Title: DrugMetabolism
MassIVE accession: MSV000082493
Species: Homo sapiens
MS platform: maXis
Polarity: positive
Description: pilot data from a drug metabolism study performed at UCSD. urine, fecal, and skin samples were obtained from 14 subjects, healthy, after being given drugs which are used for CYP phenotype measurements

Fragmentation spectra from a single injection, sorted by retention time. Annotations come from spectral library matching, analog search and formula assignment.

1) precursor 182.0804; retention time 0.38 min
95.051  22
95.972  22
119.049  55 [C8H7O+ loss of CH5NO2]
120.054  22
123.043  182 [C7H7O2+ loss of C2H5NO]
136.075  999 [C8H10NO+ loss of CH2O2]
137.078  26
147.043  205 [C9H7O2+ loss of H2O + NH3]
152.117  23
165.054  902 [C9H9O3+ loss of NH3]
166.058  46
182.082  284 [precursor]
Which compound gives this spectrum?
Tyrosine, C9H11NO3, [M+H]+, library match (level 2). SMILES NC(Cc1ccc(O)cc1)C(=O)O. (Carboxylic acids and derivatives)

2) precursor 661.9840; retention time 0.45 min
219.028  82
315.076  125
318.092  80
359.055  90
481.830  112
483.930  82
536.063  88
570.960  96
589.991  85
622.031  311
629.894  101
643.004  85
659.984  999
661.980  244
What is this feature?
No annotation.

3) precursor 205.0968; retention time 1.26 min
118.065  49 [C8H8N+ loss of C3H5NO2]
144.079  37 [C10H10N+ loss of CH3NO2]
145.083  21
146.059  211 [C9H8NO+ loss of C2H5NO]
159.091  45 [C10H11N2+ loss of CH2O2]
170.059  40 [C11H8NO+ loss of H2O + NH3]
188.070  999 [C11H10NO2+ loss of NH3]
189.074  81
205.097  104 [precursor]
Identity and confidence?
Neutral formula C11H12N2O2 ([M+H]+); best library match Tryptophan, SMILES c12ccccc1[nH]cc2CC(N)C(=O)O. Ambiguous: O=C(O)CNCc1c[nH]c2ccccc12 fits too. (Organoheterocyclic compounds > Indoles and derivatives)

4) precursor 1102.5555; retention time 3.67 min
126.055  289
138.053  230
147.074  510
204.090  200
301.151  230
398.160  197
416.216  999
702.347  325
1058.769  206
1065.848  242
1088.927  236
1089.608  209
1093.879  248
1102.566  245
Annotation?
Unknown.

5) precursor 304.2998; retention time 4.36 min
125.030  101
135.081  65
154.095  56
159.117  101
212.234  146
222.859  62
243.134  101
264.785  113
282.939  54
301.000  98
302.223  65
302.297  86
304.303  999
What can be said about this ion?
Unknown.
